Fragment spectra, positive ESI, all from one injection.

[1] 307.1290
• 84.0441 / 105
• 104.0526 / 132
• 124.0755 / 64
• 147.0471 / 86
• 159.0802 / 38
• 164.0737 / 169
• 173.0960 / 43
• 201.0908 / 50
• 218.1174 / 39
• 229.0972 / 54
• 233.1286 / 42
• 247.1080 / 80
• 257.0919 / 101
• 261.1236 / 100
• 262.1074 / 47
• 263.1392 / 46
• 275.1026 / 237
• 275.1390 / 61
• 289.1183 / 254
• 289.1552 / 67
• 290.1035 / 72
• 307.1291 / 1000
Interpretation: Ion formula C15H19N2O5+; adduct and structure open. tR 172 s.
Fragment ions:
- 84.0441 = C4H6NO+
- 124.0755 = C7H10NO+ loss of C8H9NO4
- 159.0802 = C11H11O+ loss of C4H8N2O4
- 173.0960 = C12H13O+ loss of C3H6N2O4
- 201.0908 = C13H13O2+ loss of C2H6N2O3
- 218.1174 = C13H16NO2+ loss of C2H3NO3
- 229.0972 = C13H13N2O2+ loss of C2H6O3
- 233.1286 = C13H17N2O2+ loss of C2H2O3
- 247.1080 = C13H15N2O3+ loss of C2H4O2
- 257.0919 = C14H13N2O3+ loss of CH6O2
- 261.1236 = C14H17N2O3+ loss of CH2O2
- 262.1074 = C14H16NO4+ loss of CH3NO
- 263.1392 = C14H19N2O3+ loss of CO2
- 275.1026 = C14H15N2O4+ loss of CH4O
- 289.1183 = C15H17N2O4+ loss of H2O
- 307.1291 = precursor

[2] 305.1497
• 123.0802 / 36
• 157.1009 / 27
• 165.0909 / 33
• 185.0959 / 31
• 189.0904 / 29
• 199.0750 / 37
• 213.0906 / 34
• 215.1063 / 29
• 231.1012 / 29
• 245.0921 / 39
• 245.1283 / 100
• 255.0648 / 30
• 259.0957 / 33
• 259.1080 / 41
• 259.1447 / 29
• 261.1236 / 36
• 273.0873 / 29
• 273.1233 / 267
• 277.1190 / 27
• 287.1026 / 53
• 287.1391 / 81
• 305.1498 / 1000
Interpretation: Ion formula C16H21N2O4+; adduct and structure open. tR 172 s.
Fragment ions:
- 123.0802 = C8H11O+ loss of C8H10N2O3
- 157.1009 = C12H13+ loss of C4H8N2O4
- 165.0909 = C10H13O2+ loss of C6H8N2O2
- 185.0959 = C13H13O+ loss of C3H8N2O3
- 189.0904 = C12H13O2+ loss of C4H8N2O2
- 199.0750 = C13H11O2+ loss of C3H10N2O2
- 213.0906 = C14H13O2+ loss of C2H8N2O2
- 215.1063 = C14H15O2+ loss of C2H6N2O2
- 231.1012 = C14H15O3+ loss of C2H6N2O
- 245.0921 = C13H13N2O3+ loss of C3H8O
- 245.1283 = C14H17N2O2+ loss of C2H4O2
- 259.0957 = C15H15O4+ loss of CH6N2
- 259.1080 = C14H15N2O3+ loss of C2H6O
- 261.1236 = C14H17N2O3+ loss of C2H4O
- 273.1233 = C15H17N2O3+ loss of CH4O
- 287.1391 = C16H19N2O3+ loss of H2O
- 305.1498 = precursor

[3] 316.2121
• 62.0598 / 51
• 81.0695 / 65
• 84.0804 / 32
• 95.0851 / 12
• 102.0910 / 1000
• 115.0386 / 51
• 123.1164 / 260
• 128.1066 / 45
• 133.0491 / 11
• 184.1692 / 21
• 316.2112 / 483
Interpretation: C16H30NO5+; most likely C16H29NO5 as [M+H]+. No structure assigned. Likely class: Fatty Acyls. tR 173 s.
Possible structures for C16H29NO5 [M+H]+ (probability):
- COC(=O)CCC(=O)OCCN1C(C)(C)CC(O)CC1(C)C: 11%
- CC1(C)CC(OC(=O)CCCC(=O)O)CC(C)(C)N1CCO (in silico): 3%
- COC(=O)CCC(=O)OC1CC(C)(C)N(CCO)C(C)(C)C1 (in silico): 3%
- none of these: 83%
Fragment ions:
- 62.0598 = C2H8NO+
- 81.0695 = C6H9+
- 102.0910 = C5H12NO+
- 115.0386 = C5H7O3+
- 123.1164 = C9H15+ loss of C7H15NO5
- 128.1066 = C7H14NO+ loss of C9H16O4
- 316.2112 = precursor

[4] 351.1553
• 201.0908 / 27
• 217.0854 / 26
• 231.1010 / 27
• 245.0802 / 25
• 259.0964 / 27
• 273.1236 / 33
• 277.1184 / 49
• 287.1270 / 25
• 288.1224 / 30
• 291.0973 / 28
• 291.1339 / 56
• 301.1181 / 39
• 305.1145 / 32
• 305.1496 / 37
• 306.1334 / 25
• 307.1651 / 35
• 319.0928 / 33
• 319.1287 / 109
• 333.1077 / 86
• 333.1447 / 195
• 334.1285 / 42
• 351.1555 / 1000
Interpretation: Ion formula C17H23N2O6+; adduct and structure open. tR 173 s.
Fragment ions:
- 201.0908 = C13H13O2+ loss of C4H10N2O4
- 217.0854 = C13H13O3+ loss of C4H10N2O3
- 231.1010 = C14H15O3+ loss of C3H8N2O3
- 245.0802 = C14H13O4+ loss of C3H10N2O2
- 259.0964 = C15H15O4+ loss of C2H8N2O2
- 273.1236 = C15H17N2O3+ loss of C2H6O3
- 277.1184 = C14H17N2O4+ loss of C3H6O2
- 288.1224 = C16H18NO4+ loss of CH5NO2
- 291.0973 = C14H15N2O5+ loss of C3H8O
- 291.1339 = C15H19N2O4+ loss of C2H4O2
- 301.1181 = C16H17N2O4+ loss of CH6O2
- 305.1496 = C16H21N2O4+ loss of CH2O2
- 306.1334 = C16H20NO5+ loss of CH3NO
- 307.1651 = C16H23N2O4+ loss of CO2
- 319.1287 = C16H19N2O5+ loss of CH4O
- 333.1447 = C17H21N2O5+ loss of H2O
- 334.1285 = C17H20NO6+ loss of NH3
- 351.1555 = precursor

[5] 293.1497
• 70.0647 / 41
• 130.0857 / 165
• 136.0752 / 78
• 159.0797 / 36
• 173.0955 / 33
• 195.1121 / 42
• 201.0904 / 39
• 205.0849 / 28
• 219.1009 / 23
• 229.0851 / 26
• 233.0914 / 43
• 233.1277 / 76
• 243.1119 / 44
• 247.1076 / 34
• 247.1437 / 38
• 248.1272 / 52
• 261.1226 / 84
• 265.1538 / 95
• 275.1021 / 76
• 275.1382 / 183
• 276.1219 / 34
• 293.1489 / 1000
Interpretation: Ion formula C15H21N2O4+; adduct and structure open. tR 174 s.
Fragment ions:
- 70.0647 = C4H8N+
- 130.0857 = C6H12NO2+ loss of C9H9NO2
- 136.0752 = C8H10NO+ loss of C7H11NO3
- 159.0797 = C11H11O+ loss of C4H10N2O3
- 173.0955 = C12H13O+ loss of C3H8N2O3
- 195.1121 = C10H15N2O2+ loss of C5H6O2
- 201.0904 = C13H13O2+ loss of C2H8N2O2
- 205.0849 = C12H13O3+ loss of C3H8N2O
- 219.1009 = C13H15O3+ loss of C2H6N2O
- 229.0851 = C14H13O3+ loss of CH8N2O
- 233.0914 = C12H13N2O3+ loss of C3H8O
- 233.1277 = C13H17N2O2+ loss of C2H4O2
- 243.1119 = C14H15N2O2+ loss of CH6O2
- 247.1076 = C13H15N2O3+ loss of C2H6O
- 247.1437 = C14H19N2O2+ loss of CH2O2
- 248.1272 = C14H18NO3+ loss of CH3NO
- 261.1226 = C14H17N2O3+ loss of CH4O
- 265.1538 = C14H21N2O3+ loss of CO
- 275.1382 = C15H19N2O3+ loss of H2O
- 276.1219 = C15H18NO4+ loss of NH3
- 293.1489 = precursor

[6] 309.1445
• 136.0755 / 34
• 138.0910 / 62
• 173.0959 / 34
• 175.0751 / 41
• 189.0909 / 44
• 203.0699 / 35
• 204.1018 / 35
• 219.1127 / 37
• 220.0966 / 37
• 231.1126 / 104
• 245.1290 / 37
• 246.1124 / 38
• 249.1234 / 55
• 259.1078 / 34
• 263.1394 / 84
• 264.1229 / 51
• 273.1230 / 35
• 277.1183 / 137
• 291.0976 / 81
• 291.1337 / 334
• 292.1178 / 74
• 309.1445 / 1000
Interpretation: Ion formula probably C15H21N2O5+. tR 177 s.
Fragment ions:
- 136.0755 = C8H10NO+ loss of C7H11NO4
- 138.0910 = C8H12NO+ loss of C7H9NO4
- 173.0959 = C12H13O+ loss of C3H8N2O4
- 175.0751 = C11H11O2+ loss of C4H10N2O3
- 189.0909 = C12H13O2+ loss of C3H8N2O3
- 203.0699 = C12H11O3+ loss of C3H10N2O2
- 204.1018 = C12H14NO2+ loss of C3H7NO3
- 219.1127 = C12H15N2O2+ loss of C3H6O3
- 220.0966 = C12H14NO3+ loss of C3H7NO2
- 231.1126 = C13H15N2O2+ loss of C2H6O3
- 246.1124 = C14H16NO3+ loss of CH5NO2
- 249.1234 = C13H17N2O3+ loss of C2H4O2
- 259.1078 = C14H15N2O3+ loss of CH6O2
- 263.1394 = C14H19N2O3+ loss of CH2O2
- 264.1229 = C14H18NO4+ loss of CH3NO
- 273.1230 = C15H17N2O3+ loss of 2 H2O
- 277.1183 = C14H17N2O4+ loss of CH4O
- 291.1337 = C15H19N2O4+ loss of H2O
- 292.1178 = C15H18NO5+ loss of NH3
- 309.1445 = precursor

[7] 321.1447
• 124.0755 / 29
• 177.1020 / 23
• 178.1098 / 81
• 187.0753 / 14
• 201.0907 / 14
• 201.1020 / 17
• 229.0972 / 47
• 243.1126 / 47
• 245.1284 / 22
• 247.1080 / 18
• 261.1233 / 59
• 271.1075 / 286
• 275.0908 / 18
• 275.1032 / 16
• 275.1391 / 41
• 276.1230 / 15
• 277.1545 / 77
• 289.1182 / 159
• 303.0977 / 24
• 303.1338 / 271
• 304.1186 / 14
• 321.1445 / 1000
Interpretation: Ion formula C16H21N2O5+; adduct and structure open. tR 178 s.
Fragment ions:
- 124.0755 = C7H10NO+ loss of C9H11NO4
- 177.1020 = C10H13N2O+ loss of C6H8O4
- 178.1098 = C10H14N2O+•
- 187.0753 = C12H11O2+ loss of C4H10N2O3
- 201.0907 = C13H13O2+ loss of C3H8N2O3
- 201.1020 = C12H13N2O+ loss of C4H8O4
- 229.0972 = C13H13N2O2+ loss of C3H8O3
- 243.1126 = C14H15N2O2+ loss of C2H6O3
- 245.1284 = C14H17N2O2+ loss of C2H4O3
- 247.1080 = C13H15N2O3+ loss of C3H6O2
- 261.1233 = C14H17N2O3+ loss of C2H4O2
- 271.1075 = C15H15N2O3+ loss of CH6O2
- 275.0908 = C15H15O5+ loss of CH6N2
- 275.1391 = C15H19N2O3+ loss of CH2O2
- 276.1230 = C15H18NO4+ loss of CH3NO
- 277.1545 = C15H21N2O3+ loss of CO2
- 289.1182 = C15H17N2O4+ loss of CH4O
- 303.1338 = C16H19N2O4+ loss of H2O
- 321.1445 = precursor

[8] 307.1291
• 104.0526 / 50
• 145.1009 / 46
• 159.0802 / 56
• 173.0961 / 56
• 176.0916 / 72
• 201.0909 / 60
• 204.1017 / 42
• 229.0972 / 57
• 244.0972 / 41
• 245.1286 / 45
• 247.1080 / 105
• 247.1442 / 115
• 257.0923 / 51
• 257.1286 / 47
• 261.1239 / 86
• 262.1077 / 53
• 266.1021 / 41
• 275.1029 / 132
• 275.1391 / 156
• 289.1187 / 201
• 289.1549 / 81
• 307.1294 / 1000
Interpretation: Ion formula C15H19N2O5+; adduct and structure open. tR 178 s.
Fragment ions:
- 145.1009 = C11H13+ loss of C4H6N2O5
- 159.0802 = C11H11O+ loss of C4H8N2O4
- 173.0961 = C12H13O+ loss of C3H6N2O4
- 176.0916 = C7H14NO4+ loss of C8H5NO
- 201.0909 = C13H13O2+ loss of C2H6N2O3
- 204.1017 = C12H14NO2+ loss of C3H5NO3
- 229.0972 = C13H13N2O2+ loss of C2H6O3
- 244.0972 = C14H14NO3+ loss of CH5NO2
- 245.1286 = C14H17N2O2+ loss of CH2O3
- 247.1080 = C13H15N2O3+ loss of C2H4O2
- 257.0923 = C14H13N2O3+ loss of CH6O2
- 262.1077 = C14H16NO4+ loss of CH3NO
- 266.1021 = C13H16NO5+ loss of C2H3N
- 275.1029 = C14H15N2O4+ loss of CH4O
- 289.1187 = C15H17N2O4+ loss of H2O
- 307.1294 = precursor

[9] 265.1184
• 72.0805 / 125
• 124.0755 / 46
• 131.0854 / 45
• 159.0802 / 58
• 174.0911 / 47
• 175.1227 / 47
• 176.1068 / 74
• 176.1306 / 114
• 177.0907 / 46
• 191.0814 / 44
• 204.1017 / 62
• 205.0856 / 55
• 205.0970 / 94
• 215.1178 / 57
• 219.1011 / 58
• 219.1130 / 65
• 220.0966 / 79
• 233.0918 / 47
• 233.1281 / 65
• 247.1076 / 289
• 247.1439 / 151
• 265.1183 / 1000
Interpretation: Ion formula C13H17N2O4+; adduct and structure open. tR 179 s.
Fragment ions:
- 72.0805 = C4H10N+ loss of C9H7NO4
- 124.0755 = C7H10NO+ loss of C6H7NO3
- 131.0854 = C10H11+ loss of C3H6N2O4
- 159.0802 = C11H11O+ loss of C2H6N2O3
- 174.0911 = C11H12NO+ loss of C2H5NO3
- 175.1227 = C11H15N2+ loss of C2H2O4
- 176.1068 = C11H14NO+ loss of C2H3NO3
- 176.1306 = C11H16N2+•
- 177.0907 = C11H13O2+ loss of C2H4N2O2
- 191.0814 = C10H11N2O2+ loss of C3H6O2
- 204.1017 = C12H14NO2+ loss of CH3NO2
- 205.0856 = C12H13O3+ loss of CH4N2O
- 205.0970 = C11H13N2O2+ loss of C2H4O2
- 219.1130 = C12H15N2O2+ loss of CH2O2
- 220.0966 = C12H14NO3+ loss of CH3NO
- 233.0918 = C12H13N2O3+ loss of CH4O
- 247.1076 = C13H15N2O3+ loss of H2O
- 265.1183 = precursor

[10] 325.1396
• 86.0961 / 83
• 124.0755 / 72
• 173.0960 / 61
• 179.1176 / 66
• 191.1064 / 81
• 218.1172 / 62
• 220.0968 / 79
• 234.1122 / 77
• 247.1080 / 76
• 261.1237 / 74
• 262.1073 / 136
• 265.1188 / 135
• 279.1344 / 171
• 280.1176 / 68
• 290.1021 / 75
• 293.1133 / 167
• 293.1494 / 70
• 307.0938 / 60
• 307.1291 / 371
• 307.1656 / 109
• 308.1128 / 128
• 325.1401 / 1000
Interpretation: Ion formula C15H21N2O6+; adduct and structure open. tR 180 s.
Fragment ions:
- 86.0961 = C5H12N+
- 124.0755 = C7H10NO+
- 173.0960 = C12H13O+ loss of C3H8N2O5
- 179.1176 = C10H15N2O+ loss of C5H6O5
- 191.1064 = C12H15O2+ loss of C3H6N2O4
- 218.1172 = C13H16NO2+ loss of C2H5NO4
- 220.0968 = C12H14NO3+ loss of C3H7NO3
- 234.1122 = C13H16NO3+ loss of C2H5NO3
- 247.1080 = C13H15N2O3+ loss of C2H6O3
- 261.1237 = C14H17N2O3+ loss of CH2O2 + H2O
- 262.1073 = C14H16NO4+ loss of CH5NO2
- 280.1176 = C14H18NO5+ loss of CH3NO
- 290.1021 = C15H16NO5+ loss of H2O + NH3
- 293.1133 = C14H17N2O5+ loss of CH4O
- 307.1291 = C15H19N2O5+ loss of H2O
- 308.1128 = C15H18NO6+ loss of NH3
- 325.1401 = precursor

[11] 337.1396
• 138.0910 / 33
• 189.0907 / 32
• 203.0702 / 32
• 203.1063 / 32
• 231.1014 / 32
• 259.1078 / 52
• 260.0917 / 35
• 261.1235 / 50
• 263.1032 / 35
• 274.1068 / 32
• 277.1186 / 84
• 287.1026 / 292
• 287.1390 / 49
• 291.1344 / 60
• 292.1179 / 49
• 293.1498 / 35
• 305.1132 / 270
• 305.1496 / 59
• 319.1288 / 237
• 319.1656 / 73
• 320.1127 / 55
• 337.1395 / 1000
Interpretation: Ion formula C16H21N2O6+; adduct and structure open. tR 181 s.
Fragment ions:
- 138.0910 = C8H12NO+ loss of C8H9NO5
- 189.0907 = C12H13O2+ loss of C4H8N2O4
- 203.0702 = C12H11O3+ loss of C4H10N2O3
- 203.1063 = C13H15O2+ loss of C3H6N2O4
- 231.1014 = C14H15O3+ loss of C2H6N2O3
- 259.1078 = C14H15N2O3+ loss of C2H6O3
- 260.0917 = C14H14NO4+ loss of C2H7NO2
- 261.1235 = C14H17N2O3+ loss of C2H4O3
- 274.1068 = C15H16NO4+ loss of CH5NO2
- 277.1186 = C14H17N2O4+ loss of C2H4O2
- 287.1026 = C15H15N2O4+ loss of CH6O2
- 292.1179 = C15H18NO5+ loss of CH3NO
- 293.1498 = C15H21N2O4+ loss of CO2
- 305.1132 = C15H17N2O5+ loss of CH4O
- 319.1288 = C16H19N2O5+ loss of H2O
- 320.1127 = C16H18NO6+ loss of NH3
- 337.1395 = precursor

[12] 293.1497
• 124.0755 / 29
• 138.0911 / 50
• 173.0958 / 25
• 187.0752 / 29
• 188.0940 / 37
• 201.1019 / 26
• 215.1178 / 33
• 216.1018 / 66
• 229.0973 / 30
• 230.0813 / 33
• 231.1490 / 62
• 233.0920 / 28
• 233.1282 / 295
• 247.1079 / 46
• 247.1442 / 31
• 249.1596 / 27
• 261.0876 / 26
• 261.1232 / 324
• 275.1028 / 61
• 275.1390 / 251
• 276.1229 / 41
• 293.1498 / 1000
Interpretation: Ion formula C15H21N2O4+; adduct and structure open. tR 181 s.
Fragment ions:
- 124.0755 = C7H10NO+ loss of C8H11NO3
- 138.0911 = C8H12NO+ loss of C7H9NO3
- 173.0958 = C12H13O+ loss of C3H8N2O3
- 187.0752 = C12H11O2+ loss of C3H10N2O2
- 188.0940 = C11H12N2O+•
- 201.1019 = C12H13N2O+ loss of C3H8O3
- 215.1178 = C13H15N2O+ loss of C2H6O3
- 216.1018 = C13H14NO2+ loss of C2H7NO2
- 229.0973 = C13H13N2O2+ loss of C2H8O2
- 230.0813 = C13H12NO3+ loss of C2H9NO
- 231.1490 = C14H19N2O+ loss of CH2O3
- 233.0920 = C12H13N2O3+ loss of C3H8O
- 233.1282 = C13H17N2O2+ loss of C2H4O2
- 247.1079 = C13H15N2O3+ loss of C2H6O
- 247.1442 = C14H19N2O2+ loss of CH2O2
- 249.1596 = C14H21N2O2+ loss of CO2
- 261.1232 = C14H17N2O3+ loss of CH4O
- 275.1390 = C15H19N2O3+ loss of H2O
- 276.1229 = C15H18NO4+ loss of NH3
- 293.1498 = precursor

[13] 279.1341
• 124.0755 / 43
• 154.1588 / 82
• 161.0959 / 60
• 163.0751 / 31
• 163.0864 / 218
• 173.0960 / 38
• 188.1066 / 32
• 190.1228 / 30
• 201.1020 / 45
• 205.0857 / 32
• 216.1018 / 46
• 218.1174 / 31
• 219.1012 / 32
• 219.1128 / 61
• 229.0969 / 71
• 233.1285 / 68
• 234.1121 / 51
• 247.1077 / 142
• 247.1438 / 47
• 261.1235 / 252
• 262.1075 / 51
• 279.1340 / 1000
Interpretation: Ion formula probably C14H19N2O4+. tR 181 s.
Fragment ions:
- 124.0755 = C7H10NO+ loss of C7H9NO3
- 161.0959 = C11H13O+ loss of C3H6N2O3
- 163.0751 = C10H11O2+ loss of C4H8N2O2
- 163.0864 = C9H11N2O+ loss of C5H8O3
- 173.0960 = C12H13O+ loss of C2H6N2O3
- 188.1066 = C12H14NO+ loss of C2H5NO3
- 190.1228 = C12H16NO+ loss of C2H3NO3
- 201.1020 = C12H13N2O+ loss of C2H6O3
- 205.0857 = C12H13O3+ loss of C2H6N2O
- 216.1018 = C13H14NO2+ loss of CH5NO2
- 218.1174 = C13H16NO2+ loss of CH3NO2
- 219.1012 = C13H15O3+ loss of CH4N2O
- 219.1128 = C12H15N2O2+ loss of C2H4O2
- 229.0969 = C13H13N2O2+ loss of CH6O2
- 233.1285 = C13H17N2O2+ loss of CH2O2
- 234.1121 = C13H16NO3+ loss of CH3NO
- 247.1077 = C13H15N2O3+ loss of CH4O
- 261.1235 = C14H17N2O3+ loss of H2O
- 262.1075 = C14H16NO4+ loss of NH3
- 279.1340 = precursor

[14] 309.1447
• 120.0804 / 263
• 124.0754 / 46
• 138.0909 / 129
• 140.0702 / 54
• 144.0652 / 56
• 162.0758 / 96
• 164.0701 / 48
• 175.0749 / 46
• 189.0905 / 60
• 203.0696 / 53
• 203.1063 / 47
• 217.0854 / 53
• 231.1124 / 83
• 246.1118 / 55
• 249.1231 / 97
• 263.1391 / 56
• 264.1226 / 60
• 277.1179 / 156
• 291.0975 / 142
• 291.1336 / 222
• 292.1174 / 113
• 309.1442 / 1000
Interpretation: Ion formula C15H21N2O5+; adduct and structure open. tR 183 s.
Fragment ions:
- 120.0804 = C8H10N+ loss of C7H11NO5
- 124.0754 = C7H10NO+ loss of C8H11NO4
- 138.0909 = C8H12NO+ loss of C7H9NO4
- 140.0702 = C7H10NO2+ loss of C8H11NO3
- 144.0652 = C6H10NO3+ loss of C9H11NO2
- 162.0758 = C6H12NO4+ loss of C9H9NO
- 164.0701 = C9H10NO2+ loss of C6H11NO3
- 175.0749 = C11H11O2+ loss of C4H10N2O3
- 189.0905 = C12H13O2+ loss of C3H8N2O3
- 203.0696 = C12H11O3+ loss of C3H10N2O2
- 203.1063 = C13H15O2+ loss of C2H6N2O3
- 217.0854 = C13H13O3+ loss of C2H8N2O2
- 231.1124 = C13H15N2O2+ loss of C2H6O3
- 246.1118 = C14H16NO3+ loss of CH5NO2
- 249.1231 = C13H17N2O3+ loss of C2H4O2
- 263.1391 = C14H19N2O3+ loss of CH2O2
- 264.1226 = C14H18NO4+ loss of CH3NO
- 277.1179 = C14H17N2O4+ loss of CH4O
- 291.1336 = C15H19N2O4+ loss of H2O
- 292.1174 = C15H18NO5+ loss of NH3
- 309.1442 = precursor

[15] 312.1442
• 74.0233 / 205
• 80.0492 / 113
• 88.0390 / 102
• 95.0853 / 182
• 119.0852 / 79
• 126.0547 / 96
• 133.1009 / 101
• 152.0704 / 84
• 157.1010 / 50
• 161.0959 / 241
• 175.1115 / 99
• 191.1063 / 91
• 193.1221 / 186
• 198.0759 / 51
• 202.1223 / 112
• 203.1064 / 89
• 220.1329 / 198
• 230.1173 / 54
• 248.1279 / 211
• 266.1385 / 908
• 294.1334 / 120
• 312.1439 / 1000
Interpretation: [M+H]+ of 3-Pyrrolidineacetic acid, 2-carboxy-4-[(1Z,3E,5R)-5-carboxy-1-methyl-1,3-hexadien-1-yl]-, (2S,3S,4S)- (C15H21NO6); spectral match. CC(=CC=CC(C)C(=O)O)C1CNC(C(=O)O)C1CC(=O)O Isomers are not excluded. (Organic acids and derivatives > Carboxylic acids and derivatives). tR 184 s.
Fragment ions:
- 80.0492 = C5H6N+
- 88.0390 = C3H6NO2+
- 95.0853 = C7H11+
- 119.0852 = C9H11+ loss of C6H11NO6
- 126.0547 = C6H8NO2+ loss of C9H14O4
- 133.1009 = C10H13+ loss of C5H9NO6
- 152.0704 = C8H10NO2+ loss of C7H12O4
- 157.1010 = C12H13+ loss of C3H9NO6
- 161.0959 = C11H13O+ loss of C4H9NO5
- 175.1115 = C12H15O+ loss of C3H7NO5
- 191.1063 = C12H15O2+ loss of C3H7NO4
- 193.1221 = C12H17O2+ loss of C3H5NO4
- 198.0759 = C9H12NO4+ loss of C6H10O2
- 202.1223 = C13H16NO+ loss of C2H6O5
- 203.1064 = C13H15O2+ loss of C2H7NO4
- 220.1329 = C13H18NO2+ loss of C2H4O4
- 230.1173 = C14H16NO2+ loss of CH6O4
- 248.1279 = C14H18NO3+ loss of CH2O2 + H2O
- 266.1385 = C14H20NO4+ loss of CH2O2
- 294.1334 = C15H20NO5+ loss of H2O
- 312.1439 = precursor

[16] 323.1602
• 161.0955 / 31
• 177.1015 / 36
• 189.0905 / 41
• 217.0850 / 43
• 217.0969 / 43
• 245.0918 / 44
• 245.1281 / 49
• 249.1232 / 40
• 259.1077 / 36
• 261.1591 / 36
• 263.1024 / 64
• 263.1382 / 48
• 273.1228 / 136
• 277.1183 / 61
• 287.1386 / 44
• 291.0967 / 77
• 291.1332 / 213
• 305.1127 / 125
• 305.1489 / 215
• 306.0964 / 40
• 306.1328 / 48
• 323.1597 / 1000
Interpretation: Ion formula probably C16H23N2O5+. tR 184 s.
Fragment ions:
- 161.0955 = C11H13O+ loss of C5H10N2O4
- 177.1015 = C10H13N2O+ loss of C6H10O4
- 189.0905 = C12H13O2+ loss of C4H10N2O3
- 217.0850 = C13H13O3+ loss of C3H10N2O2
- 217.0969 = C12H13N2O2+ loss of C4H10O3
- 245.0918 = C13H13N2O3+ loss of C3H10O2
- 245.1281 = C14H17N2O2+ loss of C2H6O3
- 249.1232 = C13H17N2O3+ loss of C3H6O2
- 259.1077 = C14H15N2O3+ loss of C2H8O2
- 261.1591 = C15H21N2O2+ loss of CH2O3
- 263.1024 = C13H15N2O4+ loss of C3H8O
- 263.1382 = C14H19N2O3+ loss of C2H4O2
- 273.1228 = C15H17N2O3+ loss of CH6O2
- 277.1183 = C14H17N2O4+ loss of C2H6O
- 287.1386 = C16H19N2O3+ loss of 2 H2O
- 291.1332 = C15H19N2O4+ loss of CH4O
- 305.1489 = C16H21N2O4+ loss of H2O
- 306.1328 = C16H20NO5+ loss of NH3
- 323.1597 = precursor

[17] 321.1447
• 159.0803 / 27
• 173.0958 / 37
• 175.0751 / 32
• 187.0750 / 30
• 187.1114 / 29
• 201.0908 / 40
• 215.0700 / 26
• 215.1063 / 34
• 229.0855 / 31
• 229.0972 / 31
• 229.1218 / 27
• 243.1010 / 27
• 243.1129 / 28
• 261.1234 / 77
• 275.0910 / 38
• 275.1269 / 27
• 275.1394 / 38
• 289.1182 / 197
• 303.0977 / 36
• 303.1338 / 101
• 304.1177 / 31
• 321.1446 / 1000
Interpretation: Ion formula C16H21N2O5+; adduct and structure open. tR 185 s.
Fragment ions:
- 159.0803 = C11H11O+ loss of C5H10N2O4
- 173.0958 = C12H13O+ loss of C4H8N2O4
- 175.0751 = C11H11O2+ loss of C5H10N2O3
- 187.0750 = C12H11O2+ loss of C4H10N2O3
- 187.1114 = C13H15O+ loss of C3H6N2O4
- 201.0908 = C13H13O2+ loss of C3H8N2O3
- 215.0700 = C13H11O3+ loss of C3H10N2O2
- 215.1063 = C14H15O2+ loss of C2H6N2O3
- 229.0855 = C14H13O3+ loss of C2H8N2O2
- 229.0972 = C13H13N2O2+ loss of C3H8O3
- 229.1218 = C15H17O2+ loss of CH4N2O3
- 243.1010 = C15H15O3+ loss of CH6N2O2
- 243.1129 = C14H15N2O2+ loss of C2H6O3
- 261.1234 = C14H17N2O3+ loss of C2H4O2
- 275.0910 = C15H15O5+ loss of CH6N2
- 275.1394 = C15H19N2O3+ loss of CH2O2
- 289.1182 = C15H17N2O4+ loss of CH4O
- 303.1338 = C16H19N2O4+ loss of H2O
- 304.1177 = C16H18NO5+ loss of NH3
- 321.1446 = precursor

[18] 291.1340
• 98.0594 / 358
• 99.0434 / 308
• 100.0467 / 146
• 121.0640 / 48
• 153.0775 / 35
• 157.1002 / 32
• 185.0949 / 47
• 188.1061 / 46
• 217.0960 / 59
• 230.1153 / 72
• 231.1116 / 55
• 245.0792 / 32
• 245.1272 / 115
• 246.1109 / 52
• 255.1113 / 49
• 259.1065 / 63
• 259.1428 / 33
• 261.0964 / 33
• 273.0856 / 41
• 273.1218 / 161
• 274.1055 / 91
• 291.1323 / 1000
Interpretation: Ion formula C15H19N2O4+; adduct and structure open. tR 185 s.
Fragment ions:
- 98.0594 = C5H8NO+ loss of C10H11NO3
- 99.0434 = C5H7O2+ loss of C10H12N2O2
- 121.0640 = C8H9O+ loss of C7H10N2O3
- 157.1002 = C12H13+ loss of C3H6N2O4
- 185.0949 = C13H13O+ loss of C2H6N2O3
- 188.1061 = C12H14NO+ loss of C3H5NO3
- 217.0960 = C12H13N2O2+ loss of C3H6O2
- 231.1116 = C13H15N2O2+ loss of C2H4O2
- 245.1272 = C14H17N2O2+ loss of CH2O2
- 246.1109 = C14H16NO3+ loss of CH3NO
- 255.1113 = C15H15N2O2+ loss of 2 H2O
- 259.1065 = C14H15N2O3+ loss of CH4O
- 273.1218 = C15H17N2O3+ loss of H2O
- 291.1323 = precursor

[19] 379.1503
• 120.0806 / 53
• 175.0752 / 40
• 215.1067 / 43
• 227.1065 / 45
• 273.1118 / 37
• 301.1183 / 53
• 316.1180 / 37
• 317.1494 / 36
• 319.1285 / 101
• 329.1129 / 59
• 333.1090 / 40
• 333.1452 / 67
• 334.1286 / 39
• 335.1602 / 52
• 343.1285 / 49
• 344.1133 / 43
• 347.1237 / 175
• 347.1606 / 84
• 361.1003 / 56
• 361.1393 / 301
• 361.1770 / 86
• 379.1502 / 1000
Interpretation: Ion formula C18H23N2O7+; adduct and structure open. tR 185 s.
Fragment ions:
- 120.0806 = C8H10N+
- 175.0752 = C11H11O2+
- 215.1067 = C14H15O2+ loss of C4H8N2O5
- 227.1065 = C15H15O2+ loss of C3H8N2O5
- 273.1118 = C16H17O4+ loss of C2H6N2O3
- 301.1183 = C16H17N2O4+ loss of C2H6O3
- 316.1180 = C17H18NO5+ loss of CH5NO2
- 317.1494 = C17H21N2O4+ loss of CH2O3
- 319.1285 = C16H19N2O5+ loss of C2H4O2
- 329.1129 = C17H17N2O5+ loss of CH6O2
- 334.1286 = C17H20NO6+ loss of CH3NO
- 335.1602 = C17H23N2O5+ loss of CO2
- 343.1285 = C18H19N2O5+ loss of 2 H2O
- 347.1237 = C17H19N2O6+ loss of CH4O
- 361.1393 = C18H21N2O6+ loss of H2O
- 379.1502 = precursor

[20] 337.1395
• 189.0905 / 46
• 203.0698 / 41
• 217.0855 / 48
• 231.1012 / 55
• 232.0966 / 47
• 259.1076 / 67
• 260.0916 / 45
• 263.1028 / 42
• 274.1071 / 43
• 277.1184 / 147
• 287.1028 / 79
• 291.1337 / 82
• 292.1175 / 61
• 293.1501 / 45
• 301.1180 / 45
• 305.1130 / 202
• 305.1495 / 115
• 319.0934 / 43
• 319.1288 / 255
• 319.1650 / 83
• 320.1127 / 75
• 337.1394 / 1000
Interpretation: Ion formula C16H21N2O6+; adduct and structure open. tR 187 s.
Fragment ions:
- 189.0905 = C12H13O2+ loss of C4H8N2O4
- 203.0698 = C12H11O3+ loss of C4H10N2O3
- 217.0855 = C13H13O3+ loss of C3H8N2O3
- 231.1012 = C14H15O3+ loss of C2H6N2O3
- 232.0966 = C13H14NO3+ loss of C3H7NO3
- 259.1076 = C14H15N2O3+ loss of C2H6O3
- 260.0916 = C14H14NO4+ loss of C2H7NO2
- 263.1028 = C13H15N2O4+ loss of C3H6O2
- 274.1071 = C15H16NO4+ loss of CH5NO2
- 277.1184 = C14H17N2O4+ loss of C2H4O2
- 287.1028 = C15H15N2O4+ loss of CH6O2
- 291.1337 = C15H19N2O4+ loss of CH2O2
- 292.1175 = C15H18NO5+ loss of CH3NO
- 301.1180 = C16H17N2O4+ loss of 2 H2O
- 305.1130 = C15H17N2O5+ loss of CH4O
- 319.1288 = C16H19N2O5+ loss of H2O
- 320.1127 = C16H18NO6+ loss of NH3
- 337.1394 = precursor

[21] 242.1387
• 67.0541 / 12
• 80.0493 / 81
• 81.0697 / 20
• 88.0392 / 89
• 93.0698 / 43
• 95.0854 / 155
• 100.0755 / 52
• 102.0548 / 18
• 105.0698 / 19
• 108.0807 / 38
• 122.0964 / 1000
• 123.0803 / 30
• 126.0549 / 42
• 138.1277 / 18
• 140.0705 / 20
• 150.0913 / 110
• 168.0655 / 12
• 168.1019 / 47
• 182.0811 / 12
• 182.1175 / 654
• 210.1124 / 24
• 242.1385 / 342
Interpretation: Ion formula C12H20NO4+; adduct and structure open. Likely class: Carboxylic acids and derivatives. tR 187 s.
Fragment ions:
- 80.0493 = C5H6N+ loss of C7H14O4
- 88.0392 = C3H6NO2+ loss of C9H14O2
- 93.0698 = C7H9+ loss of C5H11NO4
- 95.0854 = C7H11+ loss of C5H9NO4
- 100.0755 = C5H10NO+ loss of C7H10O3
- 122.0964 = C8H12N+ loss of C4H8O4
- 126.0549 = C6H8NO2+ loss of C6H12O2
- 150.0913 = C9H12NO+ loss of C3H8O3
- 168.1019 = C9H14NO2+ loss of C3H6O2
- 182.1175 = C10H16NO2+ loss of C2H4O2
- 242.1385 = precursor

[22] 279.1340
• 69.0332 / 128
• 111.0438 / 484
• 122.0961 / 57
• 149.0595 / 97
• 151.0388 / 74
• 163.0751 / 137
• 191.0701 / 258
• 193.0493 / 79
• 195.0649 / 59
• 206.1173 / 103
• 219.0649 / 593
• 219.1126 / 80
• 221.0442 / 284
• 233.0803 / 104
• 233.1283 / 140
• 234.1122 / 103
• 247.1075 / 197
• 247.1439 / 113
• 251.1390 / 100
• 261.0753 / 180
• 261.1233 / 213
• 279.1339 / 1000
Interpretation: Ion formula C14H19N2O4+; adduct and structure open. tR 188 s.
Fragment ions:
- 69.0332 = C4H5O+
- 111.0438 = C6H7O2+ loss of C8H12N2O2
- 122.0961 = C8H12N+ loss of C6H7NO4
- 149.0595 = C9H9O2+ loss of C5H10N2O2
- 151.0388 = C8H7O3+ loss of C6H12N2O
- 163.0751 = C10H11O2+ loss of C4H8N2O2
- 191.0701 = C11H11O3+ loss of C3H8N2O
- 193.0493 = C10H9O4+ loss of C4H10N2
- 195.0649 = C10H11O4+ loss of C4H8N2
- 206.1173 = C12H16NO2+ loss of C2H3NO2
- 219.0649 = C12H11O4+ loss of C2H8N2
- 219.1126 = C12H15N2O2+ loss of C2H4O2
- 233.0803 = C13H13O4+ loss of CH6N2
- 233.1283 = C13H17N2O2+ loss of CH2O2
- 234.1122 = C13H16NO3+ loss of CH3NO
- 247.1075 = C13H15N2O3+ loss of CH4O
- 251.1390 = C13H19N2O3+ loss of CO
- 261.1233 = C14H17N2O3+ loss of H2O
- 279.1339 = precursor

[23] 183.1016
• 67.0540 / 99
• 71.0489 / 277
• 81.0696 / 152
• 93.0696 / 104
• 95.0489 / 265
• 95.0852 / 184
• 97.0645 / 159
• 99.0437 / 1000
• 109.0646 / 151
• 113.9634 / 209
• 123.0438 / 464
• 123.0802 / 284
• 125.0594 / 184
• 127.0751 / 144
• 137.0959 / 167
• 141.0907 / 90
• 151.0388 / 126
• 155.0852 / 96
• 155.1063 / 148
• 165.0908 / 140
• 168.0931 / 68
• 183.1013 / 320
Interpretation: Ion formula C10H15O3+; adduct and structure open. tR 190 s.
Fragment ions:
- 67.0540 = C5H7+ loss of C5H8O3
- 71.0489 = C4H7O+ loss of C6H8O2
- 81.0696 = C6H9+ loss of C4H6O3
- 93.0696 = C7H9+ loss of C3H6O3
- 95.0489 = C6H7O+ loss of C4H8O2
- 95.0852 = C7H11+ loss of C3H4O3
- 97.0645 = C6H9O+ loss of C4H6O2
- 99.0437 = C5H7O2+ loss of C5H8O
- 109.0646 = C7H9O+ loss of C3H6O2
- 123.0438 = C7H7O2+ loss of C3H8O
- 123.0802 = C8H11O+ loss of C2H4O2
- 125.0594 = C7H9O2+ loss of C3H6O
- 127.0751 = C7H11O2+ loss of C3H4O
- 137.0959 = C9H13O+ loss of CH2O2
- 141.0907 = C8H13O2+ loss of C2H2O
- 155.1063 = C9H15O2+ loss of CO
- 165.0908 = C10H13O2+ loss of H2O
- 183.1013 = precursor

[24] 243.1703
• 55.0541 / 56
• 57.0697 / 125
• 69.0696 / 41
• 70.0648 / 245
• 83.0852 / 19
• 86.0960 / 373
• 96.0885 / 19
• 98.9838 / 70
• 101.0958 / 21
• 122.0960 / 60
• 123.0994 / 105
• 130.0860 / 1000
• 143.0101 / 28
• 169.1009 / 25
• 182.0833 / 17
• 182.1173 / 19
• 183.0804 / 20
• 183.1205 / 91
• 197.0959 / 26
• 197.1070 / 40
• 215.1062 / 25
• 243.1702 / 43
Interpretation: C12H23N2O3+; most likely C12H22N2O3 as [M+H]+. No structure assigned. Likely class: Carboxylic acids and derivatives. tR 190 s.
Possible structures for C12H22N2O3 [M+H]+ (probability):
- CCC(C)C(N)C(=O)N1CCCC1C(=O)OC (in silico): 13%
- none of these: 87%
Fragment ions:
- 55.0541 = C4H7+ loss of C8H16N2O3
- 57.0697 = C4H9+ loss of C8H14N2O3
- 69.0696 = C5H9+ loss of C7H14N2O3
- 70.0648 = C4H8N+ loss of C8H15NO3
- 86.0960 = C5H12N+ loss of C7H11NO3
- 122.0960 = C8H12N+ loss of C4H11NO3
- 130.0860 = C6H12NO2+ loss of C6H11NO
- 243.1702 = precursor

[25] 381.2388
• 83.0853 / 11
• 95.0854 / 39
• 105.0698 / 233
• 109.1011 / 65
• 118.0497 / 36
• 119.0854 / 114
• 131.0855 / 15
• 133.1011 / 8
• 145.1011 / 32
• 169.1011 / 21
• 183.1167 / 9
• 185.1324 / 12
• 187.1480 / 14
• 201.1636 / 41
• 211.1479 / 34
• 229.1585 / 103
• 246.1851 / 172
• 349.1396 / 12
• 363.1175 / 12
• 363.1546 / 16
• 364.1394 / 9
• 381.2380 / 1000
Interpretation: Ion formula probably C20H33N2O5+. Another ion of the same compound would help confirm this. tR 192 s.
Fragment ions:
- 83.0853 = C6H11+
- 95.0854 = C7H11+
- 105.0698 = C8H9+
- 109.1011 = C8H13+
- 118.0497 = C4H8NO3+
- 119.0854 = C9H11+
- 131.0855 = C10H11+
- 145.1011 = C11H13+
- 169.1011 = C13H13+
- 185.1324 = C14H17+ loss of C6H16N2O5
- 187.1480 = C14H19+ loss of C6H14N2O5
- 201.1636 = C15H21+ loss of C5H12N2O5
- 229.1585 = C16H21O+ loss of C4H12N2O4
- 246.1851 = C16H24NO+ loss of C4H9NO4
- 381.2380 = precursor

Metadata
Acquired on: Orbitrap Fusion Lumos
Study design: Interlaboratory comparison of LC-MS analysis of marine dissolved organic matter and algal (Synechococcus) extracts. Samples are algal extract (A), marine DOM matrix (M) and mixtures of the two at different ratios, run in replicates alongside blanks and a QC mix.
Sample: material: algal extract mixed with marine dissolved organic matter; method: positive mode, MS2, Orbitrap Fusion Lumos
Dataset: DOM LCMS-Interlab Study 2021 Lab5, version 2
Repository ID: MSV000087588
